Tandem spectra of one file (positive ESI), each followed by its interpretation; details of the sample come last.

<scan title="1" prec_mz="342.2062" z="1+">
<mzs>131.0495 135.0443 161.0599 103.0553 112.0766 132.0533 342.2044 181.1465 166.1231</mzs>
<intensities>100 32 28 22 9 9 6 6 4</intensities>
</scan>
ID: Ion formula C21H28NO3+; adduct and structure open. Likely class: Benzodioxoles. Retention 7.1 min.
Assigned peaks: 166.1231: C10H16NO+ (C11H12O2 lost); 161.0599: C10H9O2+ (C11H19NO lost); 131.0495: C9H7O+; 112.0766: C6H10NO+; 103.0553: C8H7+

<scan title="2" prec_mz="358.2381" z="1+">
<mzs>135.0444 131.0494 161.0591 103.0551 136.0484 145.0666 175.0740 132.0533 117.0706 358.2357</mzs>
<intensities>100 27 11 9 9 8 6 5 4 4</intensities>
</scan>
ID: Ion formula C22H32NO3+; adduct and structure open. Likely class: Benzodioxoles. Retention 7.5 min.
Assigned peaks: 358.2357: C22H32NO3+ precursor; 131.0494: C9H7O+; 117.0706: C9H9+; 103.0551: C8H7+

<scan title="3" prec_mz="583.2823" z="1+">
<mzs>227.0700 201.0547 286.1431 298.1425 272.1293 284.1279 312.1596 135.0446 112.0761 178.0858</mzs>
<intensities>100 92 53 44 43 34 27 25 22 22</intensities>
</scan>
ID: C35H39N2O6+; most likely C35H38N2O6 as [M+H]+. No structure assigned. Likely class: Benzodioxoles. Retention 7.0 min.
Assigned peaks: 312.1596: C19H22NO3+; 298.1425: C15H22O6+•; 284.1279: C17H18NO3+; 272.1293: C16H18NO3+; 227.0700: C14H11O3+; 201.0547: C12H9O3+; 178.0858: C10H12NO2+; 112.0761: C6H10NO+

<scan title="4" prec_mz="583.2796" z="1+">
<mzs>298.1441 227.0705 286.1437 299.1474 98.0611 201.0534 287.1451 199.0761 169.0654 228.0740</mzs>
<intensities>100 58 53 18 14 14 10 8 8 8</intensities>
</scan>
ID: Ion formula C35H39N2O6+; adduct and structure open. Retention 6.1 min.
Assigned peaks: 298.1441: C18H20NO3+; 286.1437: C17H20NO3+; 227.0705: C14H11O3+; 199.0761: C13H11O2+; 169.0654: C12H9O+; 98.0611: C5H8NO+

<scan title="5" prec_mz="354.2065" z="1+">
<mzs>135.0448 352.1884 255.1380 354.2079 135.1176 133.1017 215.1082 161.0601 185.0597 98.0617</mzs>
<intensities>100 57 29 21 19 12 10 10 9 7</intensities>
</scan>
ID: Ion formula C22H28NO3+; adduct and structure open. Likely class: Benzodioxoles. Retention 6.9 min.
Assigned peaks: 354.2079: C22H28NO3+ precursor; 255.1380: C17H19O2+ (C5H9NO lost); 185.0597: C12H9O2+ (C10H19NO lost); 161.0601: C10H9O2+ (C12H19NO lost); 135.1176: C10H15+; 133.1017: C10H13+

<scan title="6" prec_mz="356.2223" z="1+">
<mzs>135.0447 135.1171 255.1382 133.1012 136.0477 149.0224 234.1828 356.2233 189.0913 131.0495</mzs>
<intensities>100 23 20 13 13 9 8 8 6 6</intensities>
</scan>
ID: Ion formula C22H30NO3+; adduct and structure open. Likely class: Benzodioxoles. Retention 7.1 min.
Assigned peaks: 356.2233: C22H30NO3+ precursor; 255.1382: C17H19O2+ (C5H11NO lost); 189.0913: C12H13O2+ (C10H17NO lost); 135.1171: C10H15+; 133.1012: C10H13+; 131.0495: C9H7O+

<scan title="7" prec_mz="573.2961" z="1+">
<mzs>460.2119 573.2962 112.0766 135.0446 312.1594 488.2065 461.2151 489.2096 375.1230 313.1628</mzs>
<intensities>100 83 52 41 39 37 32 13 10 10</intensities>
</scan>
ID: C34H41N2O6+; most likely C34H40N2O6 as [M+H]+. No structure assigned. Likely class: Benzodioxoles. Retention 7.3 min.
Assigned peaks: 573.2962: C34H41N2O6+ precursor; 488.2065: C29H30NO6+ (C5H11N lost); 460.2119: C28H30NO5+ (C6H11NO lost); 375.1230: C23H19O5+ (C11H22N2O lost); 312.1594: C19H22NO3+; 112.0766: C6H10NO+
Chance of each structure for C34H40N2O6 [M+H]+: O=C(C1C=CC(c2ccc3c(c2)OCO3)C(C(=O)N2CCCCC2)C1CCc1ccc2c(c1)OCO2)N1CCCCC1: 27%; O=C(C=CC1C(CCc2ccc3c(c2)OCO3)C(C(=O)N2CCCCC2)C1c1ccc2c(c1)OCO2)N1CCCCC1: 6%; O=C(C1C=CC(c2ccc3c(c2)OCO3)C(CCc2ccc3c(c2)OCO3)C1C(=O)N1CCCCC1)N1CCCCC1 (in silico): 5%; none of these: 62%

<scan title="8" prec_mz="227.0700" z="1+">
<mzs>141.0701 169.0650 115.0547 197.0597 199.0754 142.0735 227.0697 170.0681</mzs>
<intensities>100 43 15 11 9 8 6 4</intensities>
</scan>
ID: Ion formula C14H11O3+; adduct and structure open. Retention 6.5 min.
Assigned peaks: 227.0697: C14H11O3+ precursor; 199.0754: C13H11O2+ (CO lost); 197.0597: C13H9O2+ (CH2O lost); 169.0650: C12H9O+ (C2H2O2 lost); 141.0701: C11H9+ (C3H2O3 lost); 115.0547: C9H7+ (C5H4O3 lost)
Chance of each structure: O=C1C=CCC(C=Cc2ccc3c(c2)OCO3)O1 as [M+H-H2O]+: 10%; 3-(1,3-benzodioxol-5-yl)benzaldehyde, O=Cc1cccc(-c2ccc3c(c2)OCO3)c1 as [M+H]+: 6%; 6-phenyl-1,3-benzodioxole-5-carbaldehyde, O=Cc1cc2c(cc1-c1ccccc1)OCO2 as [M+H]+: 5%; 4-(1,3-benzodioxol-5-yl)benzaldehyde, O=Cc1ccc(-c2ccc3c(c2)OCO3)cc1 as [M+H]+: 4%; 7-(1,3-benzodioxol-5-yl)hepta-2,4,6-trienoic acid, O=C(O)C=CC=CC=Cc1ccc2c(c1)OCO2 as [M+H-H2O]+: 4%; none of these: 71%

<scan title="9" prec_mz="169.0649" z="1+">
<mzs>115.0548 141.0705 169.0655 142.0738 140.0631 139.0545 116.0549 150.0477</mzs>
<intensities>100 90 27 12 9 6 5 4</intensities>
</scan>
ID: Best ion formula, uncertain: C12H9O+. Retention 6.6 min.
Assigned peaks: 169.0655: C12H9O+ precursor; 141.0705: C11H9+ (CO lost); 139.0545: C11H7+ (CH2O lost); 115.0548: C9H7+ (C3H2O lost)

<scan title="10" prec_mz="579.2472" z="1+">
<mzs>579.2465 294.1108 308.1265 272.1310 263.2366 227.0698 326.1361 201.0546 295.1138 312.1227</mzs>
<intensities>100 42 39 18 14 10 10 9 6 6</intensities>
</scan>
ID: C33H36N2NaO6+; most likely C33H36N2O6 as [M+Na]+. No structure assigned. Likely class: Benzodioxoles. This ion alone may not settle the call. Retention 6.8 min.
Assigned peaks: 579.2465: C33H36N2NaO6+ precursor; 326.1361: C17H21NNaO4+; 308.1265: C17H19NNaO3+; 294.1108: C16H17NNaO3+; 272.1310: C19H16N2+•; 201.0546: C12H9O3+

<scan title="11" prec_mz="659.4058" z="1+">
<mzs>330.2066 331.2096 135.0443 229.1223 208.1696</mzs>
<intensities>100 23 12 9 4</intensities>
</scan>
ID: Ion formula C40H55N2O6+; adduct and structure open. Likely class: Benzodioxoles. Retention 7.0 min.
Assigned peaks: 330.2066: C20H28NO3+; 229.1223: C15H17O2+

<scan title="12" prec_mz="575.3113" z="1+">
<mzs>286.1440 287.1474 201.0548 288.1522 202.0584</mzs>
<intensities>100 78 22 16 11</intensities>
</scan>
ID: Ion formula C34H43N2O6+; adduct and structure open. Likely class: Benzodioxoles. Retention 6.0 min.
Assigned peaks: 286.1440: C17H20NO3+; 201.0548: C12H9O3+
Chance of each structure for C17H21NO3 [2M+H]+: Piperanine, O=C(C=CCCc1ccc2c(c1)OCO2)N1CCCCC1: 30%; none of these: 70%

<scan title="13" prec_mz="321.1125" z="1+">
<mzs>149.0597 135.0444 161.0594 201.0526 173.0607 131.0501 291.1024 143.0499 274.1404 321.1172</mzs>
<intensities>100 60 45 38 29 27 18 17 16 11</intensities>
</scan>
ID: Ion formula C20H17O4+; adduct and structure open. Retention 5.9 min.
Assigned peaks: 291.1024: C19H15O3+ (CH2O lost); 173.0607: C11H9O2+ (C9H8O2 lost); 161.0594: C10H9O2+ (C10H8O2 lost); 149.0597: C9H9O2+ (C11H8O2 lost); 143.0499: C10H7O+ (C10H10O3 lost); 131.0501: C9H7O+ (C11H10O3 lost)

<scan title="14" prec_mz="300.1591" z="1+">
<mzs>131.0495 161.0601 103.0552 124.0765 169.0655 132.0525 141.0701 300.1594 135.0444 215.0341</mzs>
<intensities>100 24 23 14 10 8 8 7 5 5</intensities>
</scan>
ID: C18H22NO3+; most likely C18H21NO3 as [M+H]+. No structure assigned. Likely class: Benzodioxoles. Retention 6.1 min.
Assigned peaks: 300.1594: C18H22NO3+ precursor; 169.0655: C12H9O+ (C6H13NO2 lost); 161.0601: C10H9O2+ (C8H13NO lost); 141.0701: C11H9+ (C7H13NO3 lost); 131.0495: C9H7O+ (C9H15NO2 lost); 124.0765: C7H10NO+ (C11H12O2 lost); 103.0552: C8H7+ (C10H15NO3 lost)

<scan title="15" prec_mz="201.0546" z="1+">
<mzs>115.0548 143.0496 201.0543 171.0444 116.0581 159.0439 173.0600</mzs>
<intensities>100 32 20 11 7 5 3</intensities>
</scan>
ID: Ion formula C12H9O3+; adduct and structure open. Likely class: Benzodioxoles. Co-elutes with scan 12, which gives this ion as a fragment: possibly formed in the source. Retention 6.0 min.
Assigned peaks: 201.0543: C12H9O3+ precursor; 171.0444: C11H7O2+ (CH2O lost); 159.0439: C10H7O2+ (C2H2O lost); 143.0496: C10H7O+ (C2H2O2 lost); 115.0548: C9H7+ (C3H2O3 lost)

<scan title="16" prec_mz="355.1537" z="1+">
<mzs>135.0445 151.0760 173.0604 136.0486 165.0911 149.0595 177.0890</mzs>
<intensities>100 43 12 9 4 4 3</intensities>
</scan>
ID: Ion formula C21H23O5+; adduct and structure open. Retention 5.6 min.
Assigned peaks: 173.0604: C11H9O2+ (C10H14O3 lost); 165.0911: C10H13O2+ (C11H10O3 lost); 151.0760: C9H11O2+
Chance of each structure: COc1ccc(CC2COC=C2Cc2ccc3c(c2)OCO3)cc1OC as [M+H]+ (in silico): 15%; 3,4-dimethoxy-3,4-desmethylenedioxycubebin, COc1ccc(CC2COC(O)C2Cc2ccc3c(c2)OCO3)cc1OC as [M+H-H2O]+: 13%; 9-Hydroxy-3,4-dimethoxy-3',4'-methylenoxy-9,9'-epoxylignan, COc1ccc(CC2C(Cc3ccc4c(c3)OCO4)COC2O)cc1OC as [M+H-H2O]+: 6%; none of these: 66%

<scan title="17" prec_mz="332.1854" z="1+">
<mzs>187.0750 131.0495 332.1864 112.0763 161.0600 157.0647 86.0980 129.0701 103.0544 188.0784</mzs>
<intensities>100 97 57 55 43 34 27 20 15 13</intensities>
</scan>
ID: Ion formula C19H26NO4+; adduct and structure open. Likely class: Benzodioxoles. Retention 5.8 min.
Assigned peaks: 332.1864: C19H26NO4+ precursor; 187.0750: C12H11O2+ (C7H15NO2 lost); 161.0600: C10H9O2+ (C9H17NO2 lost); 157.0647: C11H9O+ (C8H17NO3 lost); 131.0495: C9H7O+; 129.0701: C10H9+; 112.0763: C6H10NO+; 103.0544: C8H7+

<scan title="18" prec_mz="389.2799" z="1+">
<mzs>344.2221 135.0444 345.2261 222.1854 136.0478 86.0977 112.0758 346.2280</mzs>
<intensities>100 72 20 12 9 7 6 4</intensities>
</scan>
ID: C23H37N2O3+; most likely C23H33NO3 as [M+NH4]+. No structure assigned. Likely class: Benzodioxoles. Retention 7.4 min.
Assigned peaks: 344.2221: C21H30NO3+ (C2H7N lost); 222.1854: C14H24NO+ (C9H13NO2 lost); 112.0758: C6H10NO+
Chance of each structure for C23H33NO3 [M+NH4]+: 11-(1,3-benzodioxol-5-yl)-1-piperidin-1-ylundec-10-en-1-one, O=C(CCCCCCCCC=Cc1ccc2c(c1)OCO2)N1CCCCC1 (in silico): 21%; none of these: 79%

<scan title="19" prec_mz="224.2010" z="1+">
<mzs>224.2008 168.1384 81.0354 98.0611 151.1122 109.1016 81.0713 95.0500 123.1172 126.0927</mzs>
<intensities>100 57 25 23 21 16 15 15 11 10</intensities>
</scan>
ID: Ion formula C14H26NO+; adduct and structure open. Likely class: Fatty Acyls. Retention 6.8 min.
Assigned peaks: 224.2008: C14H26NO+ precursor; 168.1384: C10H18NO+ (C4H8 lost); 151.1122: C10H15O+ (C4H11N lost); 123.1172: C9H15+ (C5H11NO lost); 109.1016: C8H13+ (C6H13NO lost); 98.0611: C5H8NO+ (C9H18 lost); 95.0500: C6H7O+ (C8H19N lost)

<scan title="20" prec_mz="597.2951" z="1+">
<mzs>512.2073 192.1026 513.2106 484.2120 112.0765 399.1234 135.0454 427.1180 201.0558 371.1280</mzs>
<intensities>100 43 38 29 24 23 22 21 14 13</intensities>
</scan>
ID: C36H41N2O6+; most likely C36H40N2O6 as [M+H]+. No structure assigned. Likely class: Benzodioxoles. Retention 7.5 min.
Assigned peaks: 512.2073: C31H30NO6+ (C5H11N lost); 484.2120: C30H30NO5+ (C6H11NO lost); 427.1180: C26H19O6+ (C10H22N2 lost); 399.1234: C25H19O5+ (C11H22N2O lost); 371.1280: C24H19O4+; 201.0558: C12H9O3+; 192.1026: C11H14NO2+; 112.0765: C6H10NO+

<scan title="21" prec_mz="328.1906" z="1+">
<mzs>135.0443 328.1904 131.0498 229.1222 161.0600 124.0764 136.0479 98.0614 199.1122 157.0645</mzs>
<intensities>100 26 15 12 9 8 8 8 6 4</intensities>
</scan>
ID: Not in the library, but it fragments like Pipernonaline (O=C(C=CCCCCC=Cc1ccc2c(c1)OCO2)N1CCCCC1) offset by -14.0157 = -CH2. Formula C20H25NO3, [M+H]+. The formula is firmer than the structure. Retention 6.8 min.
Assigned peaks: 328.1904: C20H26NO3+ precursor; 229.1222: C15H17O2+ (C5H9NO lost); 199.1122: C14H15O+ (C6H11NO2 lost); 161.0600: C10H9O2+ (C10H17NO lost); 157.0645: C11H9O+ (C9H17NO2 lost); 131.0498: C9H7O+ (C11H19NO2 lost); 124.0764: C7H10NO+

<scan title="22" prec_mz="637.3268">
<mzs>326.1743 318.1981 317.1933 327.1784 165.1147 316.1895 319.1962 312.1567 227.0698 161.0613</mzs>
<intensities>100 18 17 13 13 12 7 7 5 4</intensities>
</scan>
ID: Unknown. Retention 6.7 min.

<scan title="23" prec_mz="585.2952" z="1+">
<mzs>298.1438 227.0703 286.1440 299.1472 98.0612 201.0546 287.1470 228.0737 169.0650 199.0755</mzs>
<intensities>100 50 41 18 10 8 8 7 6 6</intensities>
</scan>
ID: Ion formula C35H41N2O6+; adduct and structure open. Likely class: Benzodioxoles. Retention 6.1 min.
Assigned peaks: 298.1438: C18H20NO3+; 286.1440: C17H20NO3+; 227.0703: C14H11O3+; 201.0546: C12H9O3+; 199.0755: C13H11O2+; 169.0650: C12H9O+; 98.0612: C5H8NO+

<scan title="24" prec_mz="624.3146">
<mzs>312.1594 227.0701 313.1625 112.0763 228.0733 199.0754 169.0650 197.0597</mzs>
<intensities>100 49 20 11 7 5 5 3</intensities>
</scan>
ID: Not annotated. Retention 6.5 min.

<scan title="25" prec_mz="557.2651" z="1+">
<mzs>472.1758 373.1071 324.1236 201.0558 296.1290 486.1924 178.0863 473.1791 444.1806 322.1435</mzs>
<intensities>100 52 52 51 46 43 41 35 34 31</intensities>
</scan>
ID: C33H37N2O6+; most likely C33H36N2O6 as [M+H]+. No structure assigned. Likely class: Benzodioxoles. Retention 6.7 min.
Assigned peaks: 486.1924: C29H28NO6+ (C4H9N lost); 472.1758: C28H26NO6+ (C5H11N lost); 444.1806: C27H26NO5+ (C6H11NO lost); 373.1071: C23H17O5+ (C10H20N2O lost); 324.1236: C19H18NO4+; 296.1290: C18H18NO3+; 201.0558: C12H9O3+; 178.0863: C10H12NO2+

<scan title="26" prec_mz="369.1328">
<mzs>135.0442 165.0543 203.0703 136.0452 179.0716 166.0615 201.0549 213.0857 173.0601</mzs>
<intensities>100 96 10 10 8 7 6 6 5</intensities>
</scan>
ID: Unknown. Retention 5.9 min.

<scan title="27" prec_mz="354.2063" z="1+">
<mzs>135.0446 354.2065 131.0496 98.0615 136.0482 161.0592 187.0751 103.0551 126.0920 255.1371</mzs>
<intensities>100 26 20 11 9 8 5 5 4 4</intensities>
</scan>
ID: Ion formula C22H28NO3+; adduct and structure open. Likely class: Benzodioxoles. Retention 7.3 min.
Assigned peaks: 354.2065: C22H28NO3+ precursor; 187.0751: C12H11O2+ (C10H17NO lost); 161.0592: C10H9O2+ (C12H19NO lost); 131.0496: C9H7O+; 126.0920: C7H12NO+; 103.0551: C8H7+

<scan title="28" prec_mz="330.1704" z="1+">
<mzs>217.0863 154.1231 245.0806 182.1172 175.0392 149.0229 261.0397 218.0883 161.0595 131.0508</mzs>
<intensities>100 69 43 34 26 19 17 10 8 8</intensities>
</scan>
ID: C19H24NO4+; most likely C19H23NO4 as [M+H]+. No structure assigned. Likely class: Benzodioxoles. Retention 5.7 min.
Assigned peaks: 245.0806: C14H13O4+ (C5H11N lost); 217.0863: C13H13O3+ (C6H11NO lost); 182.1172: C10H16NO2+ (C9H8O2 lost); 175.0392: C10H7O3+ (C9H17NO lost); 161.0595: C10H9O2+ (C9H15NO2 lost); 154.1231: C9H16NO+ (C10H8O3 lost); 149.0229: C8H5O3+ (C11H19NO lost)

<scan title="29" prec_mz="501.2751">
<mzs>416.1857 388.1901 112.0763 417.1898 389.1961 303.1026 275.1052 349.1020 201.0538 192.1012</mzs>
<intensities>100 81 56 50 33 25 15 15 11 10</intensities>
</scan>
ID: Unknown. Retention 7.0 min.

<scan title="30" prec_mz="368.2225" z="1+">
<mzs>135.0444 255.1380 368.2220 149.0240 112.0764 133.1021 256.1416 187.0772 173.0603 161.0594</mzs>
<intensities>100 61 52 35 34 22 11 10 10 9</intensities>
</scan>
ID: Ion formula C23H30NO3+; adduct and structure open. Likely class: Benzodioxoles. Retention 7.3 min.
Assigned peaks: 368.2220: C23H30NO3+ precursor; 255.1380: C17H19O2+ (C6H11NO lost); 173.0603: C11H9O2+ (C12H21NO lost); 161.0594: C10H9O2+; 149.0240: C8H5O3+; 133.1021: C10H13+; 112.0764: C6H10NO+

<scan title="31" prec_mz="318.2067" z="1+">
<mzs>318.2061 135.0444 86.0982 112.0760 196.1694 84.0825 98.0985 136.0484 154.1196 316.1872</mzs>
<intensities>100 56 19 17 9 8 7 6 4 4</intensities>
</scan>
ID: Ion formula C19H28NO3+; adduct and structure open. Likely class: Benzodioxoles. Retention 6.9 min.
Assigned peaks: 318.2061: C19H28NO3+ precursor; 196.1694: C12H22NO+ (C7H6O2 lost); 112.0760: C6H10NO+

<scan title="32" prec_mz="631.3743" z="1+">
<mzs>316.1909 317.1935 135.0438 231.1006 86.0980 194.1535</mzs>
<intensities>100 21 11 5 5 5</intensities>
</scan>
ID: Ion formula C38H51N2O6+; adduct and structure open. Likely class: Benzodioxoles. Retention 6.7 min.
Assigned peaks: 316.1909: C19H26NO3+; 194.1535: C12H20NO+

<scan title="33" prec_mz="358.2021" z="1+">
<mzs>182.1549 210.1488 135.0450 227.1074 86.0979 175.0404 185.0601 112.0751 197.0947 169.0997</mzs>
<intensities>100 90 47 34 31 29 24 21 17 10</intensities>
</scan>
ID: Ion formula C21H28NO4+; adduct and structure open. Likely class: Benzodioxoles. Retention 6.2 min.
Assigned peaks: 227.1074: C15H15O2+ (C6H13NO2 lost); 210.1488: C12H20NO2+ (C9H8O2 lost); 185.0601: C12H9O2+ (C9H19NO2 lost); 182.1549: C11H20NO+ (C10H8O3 lost); 112.0751: C6H10NO+

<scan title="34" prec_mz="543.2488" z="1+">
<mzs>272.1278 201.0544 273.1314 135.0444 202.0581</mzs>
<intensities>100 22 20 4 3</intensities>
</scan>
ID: Ion formula C32H35N2O6+; adduct and structure open. Likely class: Benzodioxoles. Retention 5.6 min.
Assigned peaks: 272.1278: C16H18NO3+; 201.0544: C12H9O3+

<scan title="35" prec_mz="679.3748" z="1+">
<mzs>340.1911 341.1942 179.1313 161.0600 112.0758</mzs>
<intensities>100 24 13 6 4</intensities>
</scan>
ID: Ion formula C42H51N2O6+; adduct and structure open. Likely class: Benzodioxoles. Retention 7.0 min.
Assigned peaks: 340.1911: C21H26NO3+; 179.1313: C11H17NO+•; 161.0600: C10H9O2+

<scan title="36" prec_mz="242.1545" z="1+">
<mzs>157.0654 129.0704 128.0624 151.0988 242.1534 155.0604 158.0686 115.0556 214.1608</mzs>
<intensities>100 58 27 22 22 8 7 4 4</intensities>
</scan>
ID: Ion formula C16H20NO+; adduct and structure open. Likely class: Piperidines. Retention 6.2 min.
Assigned peaks: 242.1534: C16H20NO+ precursor; 157.0654: C11H9O+ (C5H11N lost); 151.0988: C9H13NO+•; 129.0704: C10H9+ (C6H11NO lost); 128.0624: C10H8+•

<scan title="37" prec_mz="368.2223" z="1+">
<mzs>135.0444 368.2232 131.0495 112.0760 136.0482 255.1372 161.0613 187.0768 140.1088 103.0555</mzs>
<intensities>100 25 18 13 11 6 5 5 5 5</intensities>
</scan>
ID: Ion formula C23H30NO3+; adduct and structure open. Likely class: Benzodioxoles. Retention 7.7 min.
Assigned peaks: 368.2232: C23H30NO3+ precursor; 187.0768: C12H11O2+ (C11H19NO lost); 131.0495: C9H7O+; 112.0760: C6H10NO+; 103.0555: C8H7+

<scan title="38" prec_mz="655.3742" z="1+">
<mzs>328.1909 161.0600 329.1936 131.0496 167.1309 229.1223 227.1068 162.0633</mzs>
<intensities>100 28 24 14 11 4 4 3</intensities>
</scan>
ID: Ion formula C40H51N2O6+; adduct and structure open. Likely class: Benzodioxoles. Retention 6.8 min.
Assigned peaks: 328.1909: C20H26NO3+; 229.1223: C15H17O2+; 161.0600: C10H9O2+; 131.0496: C9H7O+

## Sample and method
Source given for the study: food metagenome
Mass spectrometer: maXis
Study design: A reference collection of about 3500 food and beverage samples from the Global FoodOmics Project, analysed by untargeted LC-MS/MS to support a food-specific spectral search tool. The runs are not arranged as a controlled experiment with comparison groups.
Extract: ethanol
Material: food and beverage
Method: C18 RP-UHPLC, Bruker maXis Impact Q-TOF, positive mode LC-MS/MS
Data set: Global Foodomics dataset 3500
MassIVE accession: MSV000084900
